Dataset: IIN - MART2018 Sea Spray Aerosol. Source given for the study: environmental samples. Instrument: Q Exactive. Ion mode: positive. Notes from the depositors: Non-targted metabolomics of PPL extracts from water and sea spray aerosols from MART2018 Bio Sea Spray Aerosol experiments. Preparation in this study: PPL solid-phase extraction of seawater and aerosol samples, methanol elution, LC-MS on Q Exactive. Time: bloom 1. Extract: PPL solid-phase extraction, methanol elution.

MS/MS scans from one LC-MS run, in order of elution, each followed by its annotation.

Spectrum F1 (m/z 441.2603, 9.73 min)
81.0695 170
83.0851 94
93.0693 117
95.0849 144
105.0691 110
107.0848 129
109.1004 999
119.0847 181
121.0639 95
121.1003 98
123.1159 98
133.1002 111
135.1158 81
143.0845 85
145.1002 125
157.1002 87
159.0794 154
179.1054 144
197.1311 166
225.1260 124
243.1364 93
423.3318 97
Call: Ion formula probably C27H37O5+. Estimated probability 0.82.
Peak formulas, by exact mass: 81.0695: C6H9+ | 83.0851: C6H11+ | 93.0693: C7H9+ | 95.0849: C7H11+ | 105.0691: C8H9+ | 107.0848: C8H11+ | 109.1004: C8H13+ | 119.0847: C9H11+ | 121.0639: C8H9O+ | 121.1003: C9H13+ | 123.1159: C9H15+ | 133.1002: C10H13+ | 135.1158: C10H15+ | 143.0845: C11H11+ | 145.1002: C11H13+ | 157.1002: C12H13+ | 159.0794: C11H11O+ | 179.1054: C11H15O2+ | 197.1311: C15H17+ | 225.1260: C16H17O+ | 243.1364: C16H19O2+

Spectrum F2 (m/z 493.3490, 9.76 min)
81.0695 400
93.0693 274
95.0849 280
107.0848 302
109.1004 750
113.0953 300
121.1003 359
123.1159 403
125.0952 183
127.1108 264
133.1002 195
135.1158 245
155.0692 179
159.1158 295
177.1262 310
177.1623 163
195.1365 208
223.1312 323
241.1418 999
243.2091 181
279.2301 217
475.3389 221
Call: Composition C29H49O6+; not identified further. Estimated probability 1.00.
Peak formulas, by exact mass: 81.0695: C6H9+ | 93.0693: C7H9+ | 95.0849: C7H11+ | 107.0848: C8H11+ | 109.1004: C8H13+ | 113.0953: C7H13O+ | 121.1003: C9H13+ | 123.1159: C9H15+ | 125.0952: C8H13O+ | 127.1108: C8H15O+ | 133.1002: C10H13+ | 135.1158: C10H15+ | 155.0692: C8H11O3+ | 159.1158: C12H15+ | 177.1262: C12H17O+ | 177.1623: C13H21+ | 195.1365: C12H19O2+ | 223.1312: C13H19O3+ | 241.1418: C13H21O4+ | 243.2091: C18H27+ | 279.2301: C18H31O2+ | 475.3389: C29H47O5+ loss of H2O

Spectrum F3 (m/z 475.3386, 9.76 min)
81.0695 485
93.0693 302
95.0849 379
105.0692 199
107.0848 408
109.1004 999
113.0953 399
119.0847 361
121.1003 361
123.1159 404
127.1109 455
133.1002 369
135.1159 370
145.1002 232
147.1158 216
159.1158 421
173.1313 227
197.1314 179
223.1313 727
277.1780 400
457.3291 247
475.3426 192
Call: Composition C29H47O5+; not identified further. Estimated probability 0.98.
Peak formulas, by exact mass: 81.0695: C6H9+ | 93.0693: C7H9+ | 95.0849: C7H11+ | 105.0692: C8H9+ | 107.0848: C8H11+ | 109.1004: C8H13+ | 113.0953: C7H13O+ | 119.0847: C9H11+ | 121.1003: C9H13+ | 123.1159: C9H15+ | 127.1109: C8H15O+ | 133.1002: C10H13+ | 135.1159: C10H15+ | 145.1002: C11H13+ | 147.1158: C11H15+ | 159.1158: C12H15+ | 173.1313: C13H17+ | 197.1314: C15H17+ | 223.1313: C13H19O3+ | 277.1780: C17H25O3+ | 457.3291: C29H45O4+ loss of H2O | 475.3426: C29H47O5+ (precursor)

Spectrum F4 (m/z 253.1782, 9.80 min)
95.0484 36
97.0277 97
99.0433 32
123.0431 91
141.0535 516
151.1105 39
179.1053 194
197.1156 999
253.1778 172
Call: Likely formula C15H24O3 ([M+H]+, ion C15H25O3+). Estimated probability 0.94.
Peak formulas, by exact mass: 97.0277: C5H5O2+ | 123.0431: C7H7O2+ | 141.0535: C7H9O3+ | 179.1053: C11H15O2+ loss of C4H10O | 197.1156: C11H17O3+ loss of C4H8 | 253.1778: C15H25O3+ (precursor)
Structure candidates for C15H24O3 [M+H]+, most likely first: 5,7-ditert-butyl-8-oxabicyclo[3.2.1]octane-3,6-dione, CC(C)(C)C1C(=O)C2(C(C)(C)C)CC(=O)CC1O2 (0.09) | CC(C)(C)CC(=O)C=CC=CC(=O)OC(C)(C)C (in silico) (0.04) | other (0.87)

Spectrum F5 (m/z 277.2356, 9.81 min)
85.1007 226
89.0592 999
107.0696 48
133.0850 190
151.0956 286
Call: Composition C15H33O4+; not identified further. Class: Organooxygen compounds. Estimated probability 1.00.
Peak formulas, by exact mass: 85.1007: C6H13+ | 107.0696: C4H11O3+ | 151.0956: C6H15O4+

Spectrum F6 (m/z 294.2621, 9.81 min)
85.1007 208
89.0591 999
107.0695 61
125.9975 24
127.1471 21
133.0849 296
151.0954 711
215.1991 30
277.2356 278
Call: Likely formula C15H32O4 ([M+NH4]+, ion C15H36NO4+). Estimated probability 0.99.
Peak formulas, by exact mass: 85.1007: C6H13+ | 107.0695: C4H11O3+ | 151.0954: C6H15O4+ | 277.2356: C15H33O4+ loss of NH3
Structure candidates for C15H32O4 [M+NH4]+, most likely first: 2-[2-(2-nonoxyethoxy)ethoxy]ethanol, CCCCCCCCCOCCOCCOCCO (0.45) | 2-[2-[2-(7-methyloctoxy)ethoxy]ethoxy]ethanol, CC(C)CCCCCCOCCOCCOCCO (0.04) | other (0.51)

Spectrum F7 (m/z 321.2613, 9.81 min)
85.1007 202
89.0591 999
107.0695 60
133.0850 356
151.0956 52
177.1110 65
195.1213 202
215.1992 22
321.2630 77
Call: Composition C17H37O5+; not identified further. Class: Organooxygen compounds. Estimated probability 1.00.
Peak formulas, by exact mass: 85.1007: C6H13+ | 107.0695: C4H11O3+ | 151.0956: C6H15O4+ | 195.1213: C8H19O5+ | 321.2630: C17H37O5+ (precursor)

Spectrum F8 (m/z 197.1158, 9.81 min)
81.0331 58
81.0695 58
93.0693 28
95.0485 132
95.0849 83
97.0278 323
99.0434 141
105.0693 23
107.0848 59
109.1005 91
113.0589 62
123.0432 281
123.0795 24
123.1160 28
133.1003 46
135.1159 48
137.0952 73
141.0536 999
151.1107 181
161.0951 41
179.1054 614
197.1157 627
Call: Composition C11H17O3+; not identified further. Estimated probability 1.00.
Peak formulas, by exact mass: 81.0331: C5H5O+ | 81.0695: C6H9+ | 95.0485: C6H7O+ | 95.0849: C7H11+ | 97.0278: C5H5O2+ | 99.0434: C5H7O2+ loss of C6H10O | 107.0848: C8H11+ loss of C3H6O3 | 109.1005: C8H13+ loss of C3H4O3 | 113.0589: C6H9O2+ loss of C5H8O | 123.0432: C7H7O2+ loss of C4H10O | 133.1003: C10H13+ loss of CH2O2 + H2O | 135.1159: C10H15+ loss of CH2O3 | 137.0952: C9H13O+ loss of C2H4O2 | 141.0536: C7H9O3+ loss of C4H8 | 151.1107: C10H15O+ loss of CH2O2 | 161.0951: C11H13O+ loss of 2 H2O | 179.1054: C11H15O2+ loss of H2O | 197.1157: C11H17O3+ (precursor)

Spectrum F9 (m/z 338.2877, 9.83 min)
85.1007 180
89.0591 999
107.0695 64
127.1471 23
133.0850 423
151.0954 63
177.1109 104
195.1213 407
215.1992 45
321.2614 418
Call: Likely formula C17H36O5 ([M+NH4]+, ion C17H40NO5+). Estimated probability 1.00.
Peak formulas, by exact mass: 85.1007: C6H13+ | 107.0695: C4H11O3+ | 151.0954: C6H15O4+ | 195.1213: C8H19O5+ | 321.2614: C17H37O5+ loss of NH3
Structure candidates for C17H36O5 [M+NH4]+, most likely first: 2-[2-[2-(2-nonoxyethoxy)ethoxy]ethoxy]ethanol, CCCCCCCCCOCCOCCOCCOCCO (0.34) | 2-[2-[2-[2-(7-methyloctoxy)ethoxy]ethoxy]ethoxy]ethanol, CC(C)CCCCCCOCCOCCOCCOCCO (0.06) | other (0.60)

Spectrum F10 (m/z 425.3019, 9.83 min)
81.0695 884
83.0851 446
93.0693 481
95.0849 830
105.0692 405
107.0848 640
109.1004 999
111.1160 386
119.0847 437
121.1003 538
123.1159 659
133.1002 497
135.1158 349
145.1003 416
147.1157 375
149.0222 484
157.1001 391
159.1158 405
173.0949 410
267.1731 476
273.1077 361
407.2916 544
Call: Composition C28H41O3+; not identified further. Estimated probability 1.00.
Peak formulas, by exact mass: 81.0695: C6H9+ | 83.0851: C6H11+ | 93.0693: C7H9+ | 95.0849: C7H11+ | 105.0692: C8H9+ | 107.0848: C8H11+ | 109.1004: C8H13+ | 111.1160: C8H15+ | 119.0847: C9H11+ | 121.1003: C9H13+ | 123.1159: C9H15+ | 133.1002: C10H13+ | 135.1158: C10H15+ | 145.1003: C11H13+ | 147.1157: C11H15+ | 149.0222: C8H5O3+ | 157.1001: C12H13+ | 159.1158: C12H15+ | 173.0949: C12H13O+ | 267.1731: C19H23O+ | 407.2916: C28H39O2+ loss of H2O

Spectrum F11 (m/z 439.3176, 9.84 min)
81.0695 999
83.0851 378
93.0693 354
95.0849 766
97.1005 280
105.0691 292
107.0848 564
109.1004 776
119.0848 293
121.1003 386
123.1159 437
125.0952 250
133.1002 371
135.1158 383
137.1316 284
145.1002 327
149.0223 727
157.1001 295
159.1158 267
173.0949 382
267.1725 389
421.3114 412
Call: No confident match or formula.

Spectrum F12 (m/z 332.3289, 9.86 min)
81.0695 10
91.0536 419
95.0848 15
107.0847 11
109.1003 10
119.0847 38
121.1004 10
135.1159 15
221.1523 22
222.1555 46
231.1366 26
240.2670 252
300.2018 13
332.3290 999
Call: [M]+ of C23H42N: Benzyl-dimethyl-tetradecylammonium, CCCCCCCCCCCCCC[N+](C)(C)Cc1ccccc1, or an isomer much like it. Class: Benzene and substituted derivatives. Estimated probability 0.95.
Peak formulas, by exact mass: 91.0536: C7H7+ | 119.0847: C9H11+ | 240.2670: C16H34N+ loss of C7H8 | 332.3290: C23H42N+ (precursor)
Structure candidates for C23H42N [M]+, most likely first: Benzyl-dimethyl-tetradecylammonium, CCCCCCCCCCCCCC[N+](C)(C)Cc1ccccc1 (0.95) | other (0.05)

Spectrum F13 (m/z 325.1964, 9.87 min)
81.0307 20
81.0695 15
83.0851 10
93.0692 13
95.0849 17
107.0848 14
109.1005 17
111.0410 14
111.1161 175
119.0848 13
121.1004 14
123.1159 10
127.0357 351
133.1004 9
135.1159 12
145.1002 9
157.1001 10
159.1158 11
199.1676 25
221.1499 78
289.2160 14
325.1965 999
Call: Likely formula C16H30O5 ([M+Na]+, ion C16H30NaO5+). Class: Carboxylic acids and derivatives. Estimated probability 0.98.
Peak formulas, by exact mass: 81.0307: C3H6NaO+ | 81.0695: C6H9+ | 95.0849: C7H11+ | 109.1005: C8H13+ | 111.0410: C4H8NaO2+ | 111.1161: C8H15+ | 127.0357: C4H8NaO3+ | 199.1676: C12H23O2+ | 221.1499: C12H22NaO2+ | 325.1965: C16H30NaO5+ (precursor)

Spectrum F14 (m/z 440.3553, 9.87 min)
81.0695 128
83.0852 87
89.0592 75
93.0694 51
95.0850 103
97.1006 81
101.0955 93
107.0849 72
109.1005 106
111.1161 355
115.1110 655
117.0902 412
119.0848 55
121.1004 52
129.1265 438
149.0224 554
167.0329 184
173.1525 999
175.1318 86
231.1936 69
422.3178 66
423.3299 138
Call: Likely formula C22H46O7 ([M+NH4]+, ion C22H50NO7+). Estimated probability 0.94.
Peak formulas, by exact mass: 81.0695: C6H9+ | 83.0852: C6H11+ | 89.0592: C4H9O2+ | 93.0694: C7H9+ | 95.0850: C7H11+ | 97.1006: C7H13+ | 101.0955: C6H13O+ | 107.0849: C8H11+ | 109.1005: C8H13+ | 111.1161: C8H15+ | 115.1110: C7H15O+ | 117.0902: C6H13O2+ | 119.0848: C9H11+ | 121.1004: C9H13+ | 129.1265: C8H17O+ | 173.1525: C10H21O2+ | 175.1318: C9H19O3+ | 231.1936: C13H27O3+ | 423.3299: C22H47O7+ loss of NH3
Structure candidates for C22H46O7 [M+NH4]+, most likely first: CCCCOCC(C)OCC(C)OCC(C)OCC(C)OCC(C)OCC(C)O (0.24) | CCCCOC(C)COC(C)COC(C)COC(C)COC(C)COC(C)CO (0.07) | other (0.69)

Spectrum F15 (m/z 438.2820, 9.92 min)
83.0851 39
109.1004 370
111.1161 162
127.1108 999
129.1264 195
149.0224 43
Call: Ion formula probably C24H40NO6+. Estimated probability 0.85.
Peak formulas, by exact mass: 109.1004: C8H13+ | 111.1161: C8H15+ | 127.1108: C8H15O+ | 129.1264: C8H17O+ | 149.0224: C8H5O3+

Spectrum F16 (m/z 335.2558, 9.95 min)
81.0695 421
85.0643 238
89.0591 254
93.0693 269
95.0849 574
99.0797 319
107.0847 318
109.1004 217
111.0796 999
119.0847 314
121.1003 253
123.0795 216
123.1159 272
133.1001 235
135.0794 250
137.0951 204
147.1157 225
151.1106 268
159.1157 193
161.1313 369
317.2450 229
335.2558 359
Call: Composition C21H35O3+; not identified further. Possibly formed in the source. Estimated probability 1.00.
Peak formulas, by exact mass: 81.0695: C6H9+ | 85.0643: C5H9O+ | 93.0693: C7H9+ | 95.0849: C7H11+ | 99.0797: C6H11O+ | 107.0847: C8H11+ | 109.1004: C8H13+ | 111.0796: C7H11O+ | 119.0847: C9H11+ | 121.1003: C9H13+ | 123.0795: C8H11O+ | 123.1159: C9H15+ | 133.1001: C10H13+ | 135.0794: C9H11O+ | 137.0951: C9H13O+ | 147.1157: C11H15+ | 151.1106: C10H15O+ | 159.1157: C12H15+ | 161.1313: C12H17+ | 317.2450: C21H33O2+ loss of H2O | 335.2558: C21H35O3+ (precursor)

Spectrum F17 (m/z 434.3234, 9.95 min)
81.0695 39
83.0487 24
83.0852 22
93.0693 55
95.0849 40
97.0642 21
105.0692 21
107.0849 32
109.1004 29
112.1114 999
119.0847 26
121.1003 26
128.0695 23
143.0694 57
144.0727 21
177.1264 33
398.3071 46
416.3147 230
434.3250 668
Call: Composition C26H44NO4+; not identified further. Estimated probability 1.00.
Peak formulas, by exact mass: 93.0693: C7H9+ | 112.1114: C7H14N+ | 143.0694: C7H11O3+ | 434.3250: C26H44NO4+ (precursor)

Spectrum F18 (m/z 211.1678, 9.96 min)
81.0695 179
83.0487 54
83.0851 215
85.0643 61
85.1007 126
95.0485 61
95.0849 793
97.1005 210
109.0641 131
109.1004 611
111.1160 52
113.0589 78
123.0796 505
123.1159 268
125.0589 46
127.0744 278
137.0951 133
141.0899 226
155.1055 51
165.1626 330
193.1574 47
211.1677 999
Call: Likely formula C13H22O2 ([M+H]+, ion C13H23O2+). Estimated probability 0.99.
Peak formulas, by exact mass: 81.0695: C6H9+ | 83.0487: C5H7O+ | 83.0851: C6H11+ | 85.0643: C5H9O+ | 85.1007: C6H13+ | 95.0485: C6H7O+ | 95.0849: C7H11+ | 97.1005: C7H13+ | 109.0641: C7H9O+ | 109.1004: C8H13+ | 111.1160: C8H15+ | 113.0589: C6H9O2+ loss of C7H14 | 123.0796: C8H11O+ loss of C5H12O | 123.1159: C9H15+ loss of C4H8O2 | 125.0589: C7H9O2+ loss of C6H14 | 127.0744: C7H11O2+ loss of C6H12 | 137.0951: C9H13O+ loss of C4H10O | 141.0899: C8H13O2+ loss of C5H10 | 155.1055: C9H15O2+ loss of C4H8 | 165.1626: C12H21+ loss of CH2O2 | 193.1574: C13H21O+ loss of H2O | 211.1677: C13H23O2+ (precursor)

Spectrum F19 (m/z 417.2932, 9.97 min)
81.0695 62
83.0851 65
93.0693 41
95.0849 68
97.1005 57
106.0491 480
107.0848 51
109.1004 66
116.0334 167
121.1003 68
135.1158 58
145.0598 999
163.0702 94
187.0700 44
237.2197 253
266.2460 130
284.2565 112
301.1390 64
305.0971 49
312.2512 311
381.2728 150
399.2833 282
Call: Likely formula C21H40N2O6 ([M+H]+, ion C21H41N2O6+). Class: Carboxylic acids and derivatives. Estimated probability 0.97.
Peak formulas, by exact mass: 81.0695: C6H9+ | 83.0851: C6H11+ | 93.0693: C7H9+ | 95.0849: C7H11+ | 97.1005: C7H13+ | 106.0491: C3H8NO3+ | 107.0848: C8H11+ | 109.1004: C8H13+ | 116.0334: C4H6NO3+ | 121.1003: C9H13+ | 135.1158: C10H15+ | 145.0598: C5H9N2O3+ | 163.0702: C5H11N2O4+ | 187.0700: C7H11N2O4+ | 237.2197: C16H29O+ | 266.2460: C17H32NO+ | 284.2565: C17H34NO2+ | 312.2512: C18H34NO3+ | 381.2728: C21H37N2O4+ loss of 2 H2O | 399.2833: C21H39N2O5+ loss of H2O
Structure candidates for C21H40N2O6 [M+H]+, most likely first: CCCCCCCCCCCCCC(O)CC(=O)NCC(=O)NC(CO)C(=O)O (in silico) (0.15) | CC(C)CCCCCCCCCCC(O)CC(=O)NCC(=O)NC(CO)C(=O)O (in silico) (0.06) | other (0.79)

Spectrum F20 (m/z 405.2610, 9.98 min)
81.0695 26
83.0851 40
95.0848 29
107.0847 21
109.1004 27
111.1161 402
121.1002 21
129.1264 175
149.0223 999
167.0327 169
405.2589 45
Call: Composition C24H37O5+; not identified further. Estimated probability 0.99.
Peak formulas, by exact mass: 83.0851: C6H11+ | 111.1161: C8H15+ | 129.1264: C8H17O+ | 149.0223: C8H5O3+ | 167.0327: C8H7O4+ | 405.2589: C24H37O5+ (precursor)

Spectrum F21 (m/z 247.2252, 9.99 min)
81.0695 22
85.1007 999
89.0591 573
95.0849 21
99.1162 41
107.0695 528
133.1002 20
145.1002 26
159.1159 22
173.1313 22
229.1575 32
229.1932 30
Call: Likely formula C14H30O3 ([M+H]+, ion C14H31O3+). Estimated probability 0.97.
Peak formulas, by exact mass: 85.1007: C6H13+ | 99.1162: C7H15+ | 107.0695: C4H11O3+
Structure candidates for C14H30O3 [M+H]+, most likely first: 2-(2-decoxyethoxy)ethanol, CCCCCCCCCCOCCOCCO (0.37) | other (0.63)

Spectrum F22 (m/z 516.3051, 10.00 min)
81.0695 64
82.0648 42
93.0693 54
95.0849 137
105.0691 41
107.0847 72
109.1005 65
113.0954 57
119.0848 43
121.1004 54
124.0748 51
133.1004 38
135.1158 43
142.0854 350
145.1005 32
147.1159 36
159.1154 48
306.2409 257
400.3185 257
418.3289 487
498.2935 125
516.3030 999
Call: Ion formula probably C26H47NO7P+. Estimated probability 0.82.
Peak formulas, by exact mass: 81.0695: C6H9+ | 82.0648: C5H8N+ | 93.0693: C7H9+ | 95.0849: C7H11+ | 105.0691: C8H9+ | 107.0847: C8H11+ | 109.1005: C8H13+ | 113.0954: C7H13O+ | 119.0848: C9H11+ | 121.1004: C9H13+ | 124.0748: C7H10NO+ | 133.1004: C10H13+ | 135.1158: C10H15+ | 142.0854: C7H12NO2+ | 145.1005: C11H13+ | 147.1159: C11H15+ | 159.1154: C12H15+ | 306.2409: C19H32NO2+ | 418.3289: C26H44NO3+ loss of H3PO4 | 498.2935: C26H45NO6P+ loss of H2O | 516.3030: C26H47NO7P+ (precursor)

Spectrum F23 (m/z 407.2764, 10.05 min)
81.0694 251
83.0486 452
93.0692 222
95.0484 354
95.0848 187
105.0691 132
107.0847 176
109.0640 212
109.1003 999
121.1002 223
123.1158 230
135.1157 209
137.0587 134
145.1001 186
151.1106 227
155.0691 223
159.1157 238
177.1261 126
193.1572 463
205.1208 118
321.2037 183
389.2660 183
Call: Composition C24H39O5+; not identified further. Estimated probability 1.00.
Peak formulas, by exact mass: 81.0694: C6H9+ | 83.0486: C5H7O+ | 93.0692: C7H9+ | 95.0484: C6H7O+ | 95.0848: C7H11+ | 105.0691: C8H9+ | 107.0847: C8H11+ | 109.0640: C7H9O+ | 109.1003: C8H13+ | 121.1002: C9H13+ | 123.1158: C9H15+ | 135.1157: C10H15+ | 137.0587: C8H9O2+ | 145.1001: C11H13+ | 151.1106: C10H15O+ | 155.0691: C8H11O3+ | 159.1157: C12H15+ | 177.1261: C12H17O+ | 193.1572: C13H21O+ | 205.1208: C13H17O2+ | 321.2037: C19H29O4+ loss of C5H10O | 389.2660: C24H37O4+ loss of H2O

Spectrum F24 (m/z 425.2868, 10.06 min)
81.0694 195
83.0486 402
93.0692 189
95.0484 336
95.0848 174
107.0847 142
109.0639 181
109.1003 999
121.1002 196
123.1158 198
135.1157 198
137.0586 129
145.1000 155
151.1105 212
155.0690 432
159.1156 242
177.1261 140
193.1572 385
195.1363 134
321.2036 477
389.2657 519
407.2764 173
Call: Composition C24H41O6+; not identified further. Estimated probability 1.00.
Peak formulas, by exact mass: 81.0694: C6H9+ | 83.0486: C5H7O+ | 93.0692: C7H9+ | 95.0484: C6H7O+ | 95.0848: C7H11+ | 107.0847: C8H11+ | 109.0639: C7H9O+ | 109.1003: C8H13+ | 121.1002: C9H13+ | 123.1158: C9H15+ | 135.1157: C10H15+ | 137.0586: C8H9O2+ | 145.1000: C11H13+ | 151.1105: C10H15O+ | 155.0690: C8H11O3+ | 159.1156: C12H15+ | 177.1261: C12H17O+ | 193.1572: C13H21O+ | 195.1363: C12H19O2+ | 321.2036: C19H29O4+ | 389.2657: C24H37O4+ loss of 2 H2O | 407.2764: C24H39O5+ loss of H2O

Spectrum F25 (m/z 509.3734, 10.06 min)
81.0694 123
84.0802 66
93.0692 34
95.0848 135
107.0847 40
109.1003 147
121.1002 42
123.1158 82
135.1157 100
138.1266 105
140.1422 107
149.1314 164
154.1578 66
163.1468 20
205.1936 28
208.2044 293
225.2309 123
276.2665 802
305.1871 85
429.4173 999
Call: Ion formula probably C29H53N2O3S+. Estimated probability 0.81.
Peak formulas, by exact mass: 81.0694: C6H9+ | 84.0802: C5H10N+ | 95.0848: C7H11+ | 107.0847: C8H11+ | 109.1003: C8H13+ | 121.1002: C9H13+ | 123.1158: C9H15+ | 135.1157: C10H15+ | 138.1266: C9H16N+ | 140.1422: C9H18N+ | 149.1314: C11H17+ | 154.1578: C10H20N+ | 208.2044: C14H26N+ | 225.2309: C14H29N2+ | 276.2665: C19H34N+ | 305.1871: C14H29N2O3S+ | 429.4173: C29H53N2+ loss of SO3
